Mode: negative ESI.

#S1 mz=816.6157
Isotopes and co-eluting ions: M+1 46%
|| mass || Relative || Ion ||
|| 281.2495 || 100 || C18H33O2- ||
|| 309.2808 || 12 || C20H37O2- ||
|| 492.3490 || 7 ||  ||
|| 756.5938 || 37 || C43H83NO7P- (loss of C2H4O2) ||
Interpretation: Ion C45H87NO9P-, likely [M+HCOO]- of C44H86NO7P; structure open. Class: Glycerophospholipids. Estimated probability 0.98. Retention time: 12.5 min. Collision energy 25.

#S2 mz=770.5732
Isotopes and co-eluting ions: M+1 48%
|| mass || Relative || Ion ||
|| 140.0112 || 3 ||  ||
|| 255.2337 || 73 || C16H31O2- ||
|| 281.2497 || 15 || C18H33O2- ||
|| 283.2650 || 31 || C18H35O2- ||
|| 307.2653 || 100 || C20H35O2- ||
|| 309.2815 || 7 || C20H37O2- ||
|| 464.3164 || 6 || C23H47NO6P- ||
|| 480.3113 || 3 ||  ||
|| 702.5459 || 21 || C39H77NO7P- (loss of C4H4O) ||
|| 770.5731 || 18 || C43H81NO8P- (precursor) ||
Interpretation: phosphatidylethanolamine; PE 18:0_20:2; C43H82NO8P; [M-H]-. Retention time: 12.5 min. Collision energy 25.

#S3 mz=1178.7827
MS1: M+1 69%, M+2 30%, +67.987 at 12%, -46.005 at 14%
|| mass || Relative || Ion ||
|| 83.0130 || 4 ||  ||
|| 85.0288 || 7 ||  ||
|| 87.0078 || 6 ||  ||
|| 89.0235 || 76 ||  ||
|| 95.0125 || 4 ||  ||
|| 97.0288 || 7 ||  ||
|| 99.0083 || 6 || C4H3O3- ||
|| 101.0236 || 71 ||  ||
|| 113.0237 || 37 ||  ||
|| 119.0344 || 30 || C4H7O4- ||
|| 125.0242 || 5 || C6H5O3- ||
|| 131.0340 || 8 ||  ||
|| 143.0345 || 45 || C6H7O4- ||
|| 161.0452 || 86 || C6H9O5- ||
|| 179.0560 || 100 || C6H11O6- ||
|| 221.0668 || 60 || C8H13O7- ||
|| 245.0672 || 8 || C10H13O7- ||
|| 263.0783 || 24 || C10H15O8- ||
|| 646.6157 || 24 ||  ||
|| 808.6715 || 41 || C48H90NO8- ||
|| 970.7239 || 12 || C54H100NO13- ||
|| 1132.7738 || 94 || C60H110NO18- (loss of CH2O2) ||
Interpretation: Composition C61H112NO20-; not identified further. Class: Sphingolipids. Estimated probability 0.98. Retention time: 12.5 min. Collision energy 25.

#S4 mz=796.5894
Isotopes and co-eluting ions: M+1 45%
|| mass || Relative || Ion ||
|| 140.0112 || 12 || C6H4O4-• ||
|| 168.0428 || 7 || C4H11NO4P- ||
|| 196.0374 || 6 ||  ||
|| 249.2296 || 5 ||  ||
|| 253.2180 || 14 || C16H29O2- ||
|| 255.2350 || 8 ||  ||
|| 256.2389 || 7 ||  ||
|| 279.2341 || 64 || C18H31O2- ||
|| 281.2496 || 66 || C18H33O2- ||
|| 281.2824 || 6 ||  ||
|| 283.2652 || 32 || C18H35O2- ||
|| 305.2510 || 7 ||  ||
|| 307.2653 || 51 || C20H35O2- ||
|| 309.2808 || 28 || C20H37O2- ||
|| 333.2814 || 100 || C22H37O2- ||
|| 335.2974 || 75 || C22H39O2- ||
|| 337.3123 || 19 || C22H41O2- ||
|| 361.3141 || 7 ||  ||
|| 523.8187 || 5 ||  ||
|| 705.9120 || 5 ||  ||
|| 728.5693 || 7 ||  ||
|| 796.5868 || 48 || C45H83NO8P- (precursor) ||
Interpretation: [M-H]- of PE 40:3, C45H84NO8P (rule-based lipid annotation). Retention time: 12.4 min. Collision energy 25.

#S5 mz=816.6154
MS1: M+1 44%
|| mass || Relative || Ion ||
|| 281.2495 || 100 || C18H33O2- ||
|| 309.2804 || 12 || C20H37O2- ||
|| 492.3481 || 8 || C25H51NO6P- ||
|| 756.5945 || 38 || C43H83NO7P- (loss of C2H4O2) ||
Interpretation: Ion C45H87NO9P-, likely [M+HCOO]- of C44H86NO7P; structure open. Class: Glycerophospholipids. Estimated probability 0.98. Retention time: 12.4 min. Collision energy 25.

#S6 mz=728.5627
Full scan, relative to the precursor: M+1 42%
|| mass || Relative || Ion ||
|| 255.2338 || 14 || C16H31O2- ||
|| 281.2495 || 45 || C18H33O2- ||
|| 309.2809 || 100 || C20H37O2- ||
|| 418.2738 || 3 ||  ||
|| 436.2844 || 8 || C21H43NO6P- ||
|| 464.3171 || 3 ||  ||
|| 728.5630 || 26 || C41H79NO7P- (precursor) ||
Interpretation: Composition C41H79NO7P-; not identified further. Class: Glycerophospholipids. Estimated probability 1.00. Retention time: 12.5 min. Collision energy 25.

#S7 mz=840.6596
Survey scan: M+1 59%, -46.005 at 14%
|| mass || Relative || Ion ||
|| 89.0237 || 63 ||  ||
|| 101.0236 || 54 ||  ||
|| 113.0239 || 30 || C5H5O3- ||
|| 119.0342 || 34 ||  ||
|| 120.1323 || 5 ||  ||
|| 143.0345 || 7 || C6H7O4- ||
|| 161.0455 || 7 || C6H9O5- ||
|| 166.0483 || 6 ||  ||
|| 179.0566 || 12 || C6H11O6- ||
|| 255.2322 || 5 ||  ||
|| 256.2367 || 6 ||  ||
|| 283.2636 || 7 ||  ||
|| 305.2485 || 8 ||  ||
|| 307.2653 || 12 || C20H35O2- ||
|| 308.2694 || 14 ||  ||
|| 309.2786 || 6 ||  ||
|| 376.3599 || 6 || C25H46NO- ||
|| 602.5839 || 5 ||  ||
|| 632.6016 || 95 || C41H78NO3- ||
|| 632.7101 || 8 ||  ||
|| 772.5823 || 8 ||  ||
|| 794.6539 || 100 || C47H88NO8- (loss of CH2O2) ||
Interpretation: Composition C48H90NO10-; not identified further. Estimated probability 1.00. Retention time: 12.5 min. Collision energy 25.

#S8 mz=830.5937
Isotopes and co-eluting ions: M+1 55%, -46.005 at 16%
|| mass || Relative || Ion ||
|| 83.9091 || 4 ||  ||
|| 152.9946 || 5 ||  ||
|| 168.0428 || 7 || C4H11NO4P- ||
|| 213.9689 || 3 ||  ||
|| 279.2336 || 4 ||  ||
|| 281.2495 || 100 || C18H33O2- ||
|| 307.2656 || 6 || C20H35O2- ||
|| 309.2814 || 8 || C20H37O2- ||
|| 325.3111 || 4 ||  ||
|| 327.2334 || 4 ||  ||
|| 357.2812 || 31 || C24H37O2- ||
|| 398.9326 || 4 ||  ||
|| 506.3301 || 4 ||  ||
|| 558.2737 || 3 ||  ||
|| 743.5656 || 6 ||  ||
|| 770.5906 || 29 ||  ||
|| 797.6368 || 3 ||  ||
Interpretation: Level 3: PS 18:1_21:0 | C45H86NO10P | [M-H]-. Double-bond positions are not determined. Retention time: 12.4 min. Collision energy 25.

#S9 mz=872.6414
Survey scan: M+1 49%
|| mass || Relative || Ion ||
|| 112.9851 || 8 ||  ||
|| 168.0433 || 4 ||  ||
|| 253.2187 || 4 || C16H29O2- ||
|| 255.2338 || 6 || C16H31O2- ||
|| 267.2345 || 9 || C17H31O2- ||
|| 269.2468 || 5 ||  ||
|| 281.2501 || 29 || C18H33O2- ||
|| 283.2664 || 20 ||  ||
|| 295.2651 || 8 || C19H35O2- ||
|| 301.9517 || 6 ||  ||
|| 307.2655 || 9 || C20H35O2- ||
|| 309.2816 || 4 || C20H37O2- ||
|| 321.2812 || 56 || C21H37O2- ||
|| 323.2975 || 8 || C21H39O2- ||
|| 335.2975 || 11 || C22H39O2- ||
|| 337.3136 || 8 ||  ||
|| 349.3139 || 8 ||  ||
|| 357.2812 || 100 || C24H37O2- ||
|| 464.3182 || 8 || C30H42NO3- ||
|| 804.5952 || 37 || C47H83NO7P- (loss of CH8O3) ||
|| 812.6211 || 51 || C46H87NO8P- (loss of C2H4O2) ||
|| 826.6672 || 6 ||  ||
Interpretation: Level 3: PC 39:2 | C47H90NO8P | [M+HCOO]-. Only the total of carbons and double bonds is known. Retention time: 12.4 min. Collision energy 25.

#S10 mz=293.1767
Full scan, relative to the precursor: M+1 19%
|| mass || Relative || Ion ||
|| 212.2682 || 8 ||  ||
|| 220.1479 || 13 || C14H20O2-• ||
|| 221.1549 || 74 || C14H21O2- (loss of C3H4O2) ||
|| 236.1057 || 100 || C13H16O4-• ||
|| 293.1789 || 25 || C17H25O4- (precursor) ||
Interpretation: Ion C17H25O4-, likely [M-H]- of C17H26O4; structure open. Estimated probability 0.99. Retention time: 12.4 min. Collision energy 25.
Ranked candidates for C17H26O4 [M-H]-: 18% CC(C)(C)C1=CC(O)(CCC(=O)O)C=C(C(C)(C)C)C1=O; 4% CCOC(=O)C1=CC(O)(C(C)(C)C)C(=O)C(C(C)(C)C)=C1; 4% (3,5-ditert-butyl-4-hydroxyphenyl) 3-hydroxypropanoate, CC(C)(C)c1cc(OC(=O)CCO)cc(C(C)(C)C)c1O; 74% none of these

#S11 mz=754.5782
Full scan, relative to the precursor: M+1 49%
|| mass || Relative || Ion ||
|| 281.2495 || 36 || C18H33O2- ||
|| 305.2491 || 3 ||  ||
|| 309.2809 || 100 || C20H37O2- ||
|| 444.2896 || 3 ||  ||
|| 462.3001 || 7 || C23H45NO6P- ||
|| 754.5785 || 22 || C43H81NO7P- (precursor) ||
Interpretation: Composition C43H81NO7P-; not identified further. Class: Glycerophospholipids. Estimated probability 0.99. Retention time: 12.6 min. Collision energy 25.

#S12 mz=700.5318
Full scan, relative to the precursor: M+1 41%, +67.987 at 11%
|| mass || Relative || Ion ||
|| 253.2185 || 9 || C16H29O2- ||
|| 255.2334 || 22 || C16H31O2- ||
|| 281.2495 || 100 || C18H33O2- ||
|| 436.2865 || 6 ||  ||
|| 700.5329 || 20 || C39H75NO7P- (precursor) ||
Interpretation: Ion C39H75NO7P-, likely [M-H]- of C39H76NO7P; structure open. Estimated probability 0.98. Retention time: 12.5 min. Collision energy 25.

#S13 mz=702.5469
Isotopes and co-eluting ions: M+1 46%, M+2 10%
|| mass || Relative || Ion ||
|| 255.2336 || 100 || C16H31O2- ||
|| 464.3164 || 7 || C23H47NO6P- ||
|| 702.5466 || 16 || C39H77NO7P- (precursor) ||
Interpretation: Composition C39H77NO7P-; not identified further. Class: Glycerophospholipids. Estimated probability 0.99. Retention time: 12.5 min. Collision energy 25.

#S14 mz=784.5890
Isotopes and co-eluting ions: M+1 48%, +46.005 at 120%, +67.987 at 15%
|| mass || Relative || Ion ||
|| 78.9581 || 12 ||  ||
|| 140.0118 || 4 || C2H7NO4P- ||
|| 168.0429 || 19 || C4H11NO4P- ||
|| 253.2184 || 4 || C16H29O2- ||
|| 267.2349 || 7 ||  ||
|| 281.2495 || 100 || C18H33O2- ||
|| 295.2649 || 31 || C19H35O2- ||
|| 307.2647 || 9 || C20H35O2- ||
|| 309.2808 || 55 || C20H37O2- ||
|| 323.2970 || 26 || C21H39O2- ||
|| 335.2970 || 51 || C22H39O2- ||
|| 336.3002 || 4 ||  ||
|| 337.3101 || 4 ||  ||
|| 466.3325 || 4 || C23H49NO6P- ||
|| 520.3774 || 4 ||  ||
Interpretation: PE 39:2, C44H84NO8P, [M-H]-; phosphatidylethanolamine by its class-specific fragments. Retention time: 12.5 min. Collision energy 25.

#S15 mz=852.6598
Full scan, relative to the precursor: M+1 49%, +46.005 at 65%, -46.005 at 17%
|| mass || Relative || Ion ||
|| 89.0236 || 58 ||  ||
|| 101.0238 || 46 || C4H5O3- ||
|| 113.0240 || 26 || C5H5O3- ||
|| 118.1526 || 11 ||  ||
|| 119.0346 || 37 || C4H7O4- ||
|| 154.0624 || 9 ||  ||
|| 161.0448 || 10 ||  ||
|| 165.0519 || 10 ||  ||
|| 179.0558 || 16 || C6H11O6- ||
|| 221.1428 || 9 ||  ||
|| 487.3565 || 9 ||  ||
|| 644.5992 || 100 || C42H78NO3- ||
|| 697.6609 || 9 ||  ||
|| 806.6561 || 83 || C48H88NO8- (loss of CH2O2) ||
Interpretation: Composition C49H90NO10-; not identified further. Class: Sphingolipids. Estimated probability 0.99. Retention time: 12.4 min. Collision energy 25.

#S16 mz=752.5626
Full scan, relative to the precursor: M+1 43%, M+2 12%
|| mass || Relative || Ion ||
|| 305.2495 || 100 || C20H33O2- ||
|| 446.3046 || 4 ||  ||
|| 464.3166 || 11 || C23H47NO6P- ||
|| 752.5616 || 14 || C43H79NO7P- (precursor) ||
Interpretation: Ion C43H79NO7P-, likely [M-H]- of C43H80NO7P; structure open. Class: Glycerophospholipids. Estimated probability 1.00. Retention time: 12.4 min. Collision energy 25.

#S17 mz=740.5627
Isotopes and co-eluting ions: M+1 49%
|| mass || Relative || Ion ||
|| 279.2335 || 6 || C18H31O2- ||
|| 281.2506 || 4 ||  ||
|| 293.2496 || 100 || C19H33O2- ||
|| 307.2651 || 24 || C20H35O2- ||
|| 321.2804 || 11 || C21H37O2- ||
|| 450.3009 || 3 ||  ||
|| 464.3175 || 9 ||  ||
|| 740.5629 || 17 || C42H79NO7P- (precursor) ||
Interpretation: Ion C42H79NO7P-, likely [M-H]- of C42H80NO7P; structure open. Class: Glycerophospholipids. Estimated probability 0.98. Retention time: 12.5 min. Collision energy 25.

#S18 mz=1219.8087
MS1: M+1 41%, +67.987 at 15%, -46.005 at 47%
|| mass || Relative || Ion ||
|| 89.0234 || 24 ||  ||
|| 101.0234 || 45 ||  ||
|| 112.9851 || 28 ||  ||
|| 113.0242 || 20 || C5H5O3- ||
|| 119.0344 || 22 || C4H7O4- ||
|| 161.0453 || 28 || C6H9O5- ||
|| 165.1473 || 10 ||  ||
|| 179.0568 || 21 || C6H11O6- ||
|| 262.0946 || 21 || C10H16NO7- ||
|| 362.1120 || 13 ||  ||
|| 970.7257 || 16 || C54H100NO13- ||
|| 1106.7324 || 18 ||  ||
|| 1173.8064 || 100 || C62H113N2O18- (loss of CH2O2) ||
|| 1191.3153 || 11 ||  ||
Interpretation: Composition C63H115N2O20-; not identified further. Estimated probability 0.94. Retention time: 12.5 min. Collision energy 25.

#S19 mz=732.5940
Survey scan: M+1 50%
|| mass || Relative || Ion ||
|| 255.2337 || 100 || C16H31O2- ||
|| 494.3634 || 7 || C25H53NO6P- ||
|| 732.5939 || 20 || C41H83NO7P- (precursor) ||
Interpretation: Composition C41H83NO7P-; not identified further. Class: Glycerophospholipids. Estimated probability 1.00. Retention time: 12.4 min. Collision energy 25.

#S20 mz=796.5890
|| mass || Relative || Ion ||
|| 255.2338 || 11 || C16H31O2- ||
|| 279.2334 || 6 || C18H31O2- ||
|| 281.2496 || 45 || C18H33O2- ||
|| 283.2654 || 7 || C18H35O2- ||
|| 305.2504 || 5 || C20H33O2- ||
|| 307.2649 || 5 || C20H35O2- ||
|| 309.2810 || 100 || C20H37O2- ||
|| 333.2810 || 18 || C22H37O2- ||
|| 335.2979 || 4 ||  ||
|| 418.2719 || 4 ||  ||
|| 436.2840 || 7 || C21H43NO6P- ||
|| 464.3142 || 3 ||  ||
|| 728.5628 || 48 || C41H79NO7P- (loss of C4H4O) ||
|| 796.5854 || 7 || C45H83NO8P- (precursor) ||
Interpretation: Composition C45H83NO8P-; not identified further. Class: Glycerophospholipids. Estimated probability 0.97. Retention time: 12.5 min. Collision energy 25.

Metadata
Organism: Homo sapiens
Acquired on: ABI Sciex 6600 TripleTOF
Study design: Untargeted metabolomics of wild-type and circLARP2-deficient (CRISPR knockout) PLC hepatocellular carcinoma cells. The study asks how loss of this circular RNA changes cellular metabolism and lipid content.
Sample metadata: material: Cultured cells; genotype: wild type; strain: PLC/PRF/5 (PLC) hepatocellular carcinoma cell line; chromatography: HILIC; ACQUITY UPLC BEH Amide (100 x 2.1mm,1.7um)
Project: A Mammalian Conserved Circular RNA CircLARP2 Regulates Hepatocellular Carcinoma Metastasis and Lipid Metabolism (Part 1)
